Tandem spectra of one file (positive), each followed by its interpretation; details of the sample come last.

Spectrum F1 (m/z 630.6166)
(250.2526, 10)(C17H32N+) (252.2683, 13)(C17H34N+) (262.2526, 80)(C18H32N+) (264.2683, 100)(C18H34N+) (280.2632, 16)(C18H34NO+) (282.2788, 20)(C18H36NO+) (368.3886, 2) (612.6075, 4) (630.6164, 4)(precursor)
ID: Fragments are those of a ceramide. Mass fits Cer 42:2;O2, C42H81NO3, as [M+H-H2O]+. Sum composition; the individual chains are not resolved. Elutes at 64.6 min.

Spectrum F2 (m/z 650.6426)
(91.0359, 4) (93.0702, 5)(C7H9+) (95.0857, 11)(C7H11+) (97.1013, 8)(C7H13+) (109.1012, 10)(C8H13+) (121.1000, 5)(C9H13+) (123.1164, 10)(C9H15+) (135.1156, 7)(C10H15+) (137.1315, 5)(C10H17+) (151.1488, 5)(C11H19+) (152.8846, 4) (169.1329, 8) (184.0726, 20) (185.8339, 4) (213.1312, 4) (252.2673, 5)(C17H34N+) (264.2681, 34)(C18H34N+) (266.2831, 20)(C18H36N+) (282.2788, 23)(C18H36NO+) (284.2945, 35)(C18H38NO+) (300.2896, 12)(C18H38NO2+) (302.3053, 9)(C18H40NO2+) (324.8031, 4) (338.3446, 4) (366.3709, 6)(C24H48NO+) (368.3906, 8)(C24H50NO+) (398.3990, 8)(C25H52NO2+) (445.0037, 4) (465.1215, 4) (614.6158, 8) (626.0165, 4) (632.6279, 100) (632.7451, 7)
ID: Fragments are those of a ceramide. Mass fits Cer 18:1;O2/24:0, C42H83NO3, as [M+H]+. Elutes at 65.5 min.

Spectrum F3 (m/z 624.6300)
(266.2841, 10)(C18H36N+) (284.2947, 27)(C18H38NO+) (302.3052, 10)(C18H40NO2+) (340.3573, 10)(C22H46NO+) (588.6068, 6)(C40H78NO+ loss of 2 H2O) (606.6176, 100)(C40H80NO2+ loss of H2O)
ID: Lipid Cer 40:0;O2 (C40H81NO3, [M+H]+), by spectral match. Elutes at 64.3 min.

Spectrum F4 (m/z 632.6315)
(252.2684, 12)(C17H34N+) (264.2683, 100)(C18H34N+) (282.2789, 23)(C18H36NO+) (368.3885, 3) (614.6221, 3) (632.6375, 5)(precursor)
ID: Fragments are those of a ceramide. Mass fits Cer 18:1;O2/24:0, C42H83NO3, as [M+H-H2O]+. Double-bond positions are not determined. Elutes at 63.3 min.

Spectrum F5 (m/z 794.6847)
(184.0733, 5) (252.2687, 13)(C17H34N+) (264.2687, 100)(C18H34N+) (265.2723, 7) (282.2792, 12)(C18H36NO+) (292.2999, 2) (368.3888, 3) (614.6227, 3) (616.6395, 5)(C42H82NO+ loss of C6H10O6) (632.6342, 3)
ID: Likely formula C48H93NO8 ([M+H-H2O]+, ion C48H92NO7+). Elutes at 63.3 min.

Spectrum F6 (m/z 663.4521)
(383.1404, 7)(C22H24O4P+) (439.2026, 37)(C26H32O4P+) (495.2655, 100)(C30H40O4P+ loss of C12H24) (551.3271, 22)(C34H48O4P+ loss of C8H16) (607.3904, 2)(C38H56O4P+ loss of C4H8)
ID: Neutral formula C42H63O4P ([M+H]+); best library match Tris(2,4-di-tert-butylphenyl)phosphate, SMILES CC(C)(C)c1ccc(OP(=O)(Oc2ccc(C(C)(C)C)cc2C(C)(C)C)Oc2ccc(C(C)(C)C)cc2C(C)(C)C)c(C(C)(C)C)c1. No standard was run, so an isomer is possible. Elutes at 65.5 min.

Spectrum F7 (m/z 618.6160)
(252.2686, 15)(C17H34N+) (264.2686, 100)(C18H34N+) (282.2791, 23)(C18H36NO+) (354.3729, 3)
ID: Lipid: Cer 18:1;O2/23:0 (C41H81NO3, [M+H-H2O]+). Elutes at 64.7 min.

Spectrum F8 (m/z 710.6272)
(95.0855, 12)(C7H11+) (97.1012, 8)(C7H13+) (109.1011, 10)(C8H13+) (111.1168, 4)(C8H15+) (121.1011, 5)(C9H13+) (123.1167, 5)(C9H15+) (135.1167, 6)(C10H15+) (137.1324, 3) (149.1325, 3) (247.2415, 6)(C18H31+) (265.2523, 18)(C18H33O+) (267.2677, 6)(C18H35O+) (409.3310, 100)(C25H45O4+) (411.3463, 80)(C25H47O4+) (437.3620, 6)(C27H49O4+) (577.5157, 4) (598.4453, 3) (605.5494, 62)(C39H73O4+ loss of C4H11NO2) (654.5080, 6)
ID: triacylglycerol; TG 40:1; C43H80O6; [M+NH4]+. Only the total of carbons and double bonds is known. Elutes at 66.6 min.

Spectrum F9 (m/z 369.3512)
(95.0856, 10)(C7H11+) (97.1012, 4)(C7H13+) (105.0698, 2)(C8H9+) (107.0856, 4)(C8H11+) (109.1012, 11)(C8H13+) (111.1170, 3)(C8H15+) (119.0855, 3)(C9H11+) (121.1012, 6)(C9H13+) (123.1168, 7)(C9H15+) (133.1012, 5)(C10H13+) (135.1168, 17)(C10H15+) (137.1322, 2)(C10H17+) (147.1168, 22)(C11H15+) (149.1324, 9)(C11H17+) (151.1481, 2)(C11H19+) (161.1324, 19)(C12H17+) (163.1481, 5)(C12H19+) (175.1478, 9)(C13H19+ loss of C14H26) (187.1477, 2)(C14H19+ loss of C13H26) (189.1635, 6)(C14H21+ loss of C13H24) (201.1632, 4)(C15H21+ loss of C12H24) (203.1790, 6)(C15H23+ loss of C12H22) (205.1947, 3)(C15H25+ loss of C12H20) (215.1789, 8)(C16H23+ loss of C11H22) (217.1949, 3)(C16H25+ loss of C11H20) (219.2105, 3)(C16H27+ loss of C11H18) (229.1945, 5)(C17H25+ loss of C10H20) (233.2262, 5)(C17H29+ loss of C10H16) (243.2104, 8)(C18H27+ loss of C9H18) (245.2257, 2)(C18H29+ loss of C9H16) (247.2415, 4)(C18H31+ loss of C9H14) (257.2263, 6)(C19H29+ loss of C8H16) (259.2418, 9)(C19H31+ loss of C8H14) (273.2576, 5)(C20H33+ loss of C7H12) (287.2730, 6)(C21H35+ loss of C6H10) (369.3521, 100)(precursor)
ID: Ion formula C27H45+; adduct and structure open. Elutes at 66.1 min.

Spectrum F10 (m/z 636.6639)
(95.0855, 4) (97.1012, 5) (109.1012, 3)(C8H13+) (111.1169, 3)(C8H15+) (268.2996, 100)(C18H38N+) (286.3103, 6)(C18H40NO+) (296.3308, 4) (324.3621, 3)(C22H46N+) (352.3920, 4) (368.3884, 31)(C24H50NO+) (618.6506, 18)(C42H84NO+ loss of H2O)
ID: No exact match. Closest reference: Cer 44:0;O2 ([M+H]+ 680.6915), shifted by -44.0262 (-C2H4O). That gives C42H85NO2 ([M+H]+). The scaffold is a hypothesis. Elutes at 67.0 min.

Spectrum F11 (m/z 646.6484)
(252.2684, 12)(C17H34N+) (264.2684, 100)(C18H34N+) (278.2840, 5)(C19H36N+) (282.2790, 20)(C18H36NO+) (382.4044, 2)
ID: Fragments are those of a ceramide. Mass fits Cer 18:1;O2/25:0, C43H85NO3, as [M+H-H2O]+. Elutes at 66.5 min.

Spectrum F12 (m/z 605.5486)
(93.0699, 6)(C7H9+) (95.0856, 65)(C7H11+) (97.0648, 1) (97.1012, 38)(C7H13+) (99.0805, 2) (107.0855, 7)(C8H11+) (109.1012, 49)(C8H13+) (111.0804, 2) (111.1169, 19)(C8H15+) (113.0961, 2) (121.1011, 21)(C9H13+) (123.1168, 29)(C9H15+) (125.1325, 5)(C9H17+) (135.1167, 18)(C10H15+) (137.1324, 11)(C10H17+) (139.1116, 2) (149.1324, 11)(C11H17+) (151.1480, 8)(C11H19+) (153.1279, 2) (163.1479, 5)(C12H19+) (165.1635, 5)(C12H21+) (177.1636, 3)(C13H21+) (179.1793, 3)(C13H23+) (191.1793, 2) (193.1948, 1) (221.2260, 1) (239.2367, 6)(C16H31O+) (247.2416, 6)(C18H31+) (249.2574, 2) (264.2670, 2) (265.2524, 13)(C18H33O+) (267.2679, 4)(C18H35O+) (275.2735, 4)(C20H35+) (293.2107, 2) (293.2837, 10)(C20H37O+) (605.5491, 100)(precursor)
ID: Likely formula C39H74O5 ([M+H-H2O]+, ion C39H73O4+). Elutes at 63.2 min.

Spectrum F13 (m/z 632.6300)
(252.2687, 12)(C17H34N+) (264.2687, 100)(C18H34N+) (282.2792, 22)(C18H36NO+) (292.2999, 11)(C20H38N+) (368.3889, 3) (614.6225, 3) (632.6332, 7)(precursor)
ID: Ion formula C42H82NO2+; adduct and structure open. Likely class: Sphingolipids. Elutes at 65.5 min.

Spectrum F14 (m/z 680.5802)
(93.0698, 2) (95.0855, 17)(C7H11+) (97.1011, 4)(C7H13+) (107.0854, 2) (109.1011, 12)(C8H13+) (121.1012, 5)(C9H13+) (123.1168, 8)(C9H15+) (133.1013, 2) (135.1164, 4) (137.1324, 4)(C10H17+) (145.0858, 3) (149.1324, 3) (161.1322, 3) (163.1480, 3) (175.1473, 3) (239.2363, 9)(C16H31O+) (245.2258, 5)(C18H29+) (263.2364, 15)(C18H31O+) (319.2615, 2) (381.3000, 7)(C23H41O4+) (383.3151, 80)(C23H43O4+) (407.3152, 100)(C25H43O4+) (409.3318, 5)(C25H45O4+) (575.5027, 58)(C37H67O4+ loss of C4H11NO2)
ID: Likely formula C41H74O6 ([M+NH4]+, ion C41H78NO6+). Elutes at 63.4 min.

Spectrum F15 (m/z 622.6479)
(95.0856, 2) (97.1013, 1) (109.1012, 1) (123.1168, 1) (267.2682, 44)(C18H35O+) (268.3001, 3)(C18H38N+) (295.2997, 3)(C20H39O+) (296.3313, 2) (300.3260, 3)(C19H42NO+) (310.3103, 2) (323.3309, 53)(C22H43O+) (352.3936, 2) (356.3882, 3)(C23H50NO+) (366.3729, 2) (604.6373, 7)(C41H82NO+ loss of H2O) (622.6481, 100)(precursor)
ID: Ion formula probably C41H84NO2+. Elutes at 66.2 min.

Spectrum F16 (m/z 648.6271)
(95.0855, 7)(C7H11+) (97.1012, 5)(C7H13+) (109.1013, 7)(C8H13+) (111.1170, 4)(C8H15+) (121.1010, 3) (123.1170, 4) (137.1329, 3) (151.1483, 3) (184.0724, 3) (252.2683, 28)(C17H34N+) (264.2684, 100)(C18H34N+) (282.2787, 17)(C18H36NO+) (618.6088, 2) (630.6140, 8)(C42H80NO2+ loss of H2O)
ID: ceramide; Cer 18:1;O2/24:1; C42H81NO3; [M+H]+. Elutes at 64.6 min.

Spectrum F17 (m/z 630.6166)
(252.2685, 12)(C17H34N+) (264.2685, 100)(C18H34N+) (282.2790, 21)(C18H36NO+) (612.6071, 2) (630.6182, 2)(precursor)
ID: Likely formula C42H81NO3 ([M+H-H2O]+, ion C42H80NO2+). Likely class: Sphingolipids. Elutes at 63.6 min.

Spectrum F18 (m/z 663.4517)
(95.0856, 5) (97.1011, 2) (109.1011, 4) (121.1009, 2) (123.1166, 3) (147.1167, 3) (383.1405, 9)(C22H24O4P+) (439.2025, 44)(C26H32O4P+) (495.2654, 100)(C30H40O4P+ loss of C12H24) (551.3271, 16)(C34H48O4P+ loss of C8H16) (645.5580, 3)
ID: Level 3: C42H63O4P | [M+H]+ | Tris(2,4-di-tert-butylphenyl)phosphate or isomer | CC(C)(C)c1cc(C(C)(C)C)ccc1OP(=O)(Oc1ccc(C(C)(C)C)cc1C(C)(C)C)Oc1ccc(C(C)(C)C)cc1C(C)(C)C. Elutes at 66.6 min.

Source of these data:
Organism: Mus musculus; MERS coronavirus
Mass spectrometer: LTQ Orbitrap Velos
Run details: material: lung; method: lipidomics LC-MS/MS positive mode, LTQ Orbitrap Velos, HSS T3; dose: 5x10^6 pfu; strain: C57BL/6J-hDPP4; time: day 4; treatment: icMERS-CoV MA1 infection, 5x10^6 pfu
Project: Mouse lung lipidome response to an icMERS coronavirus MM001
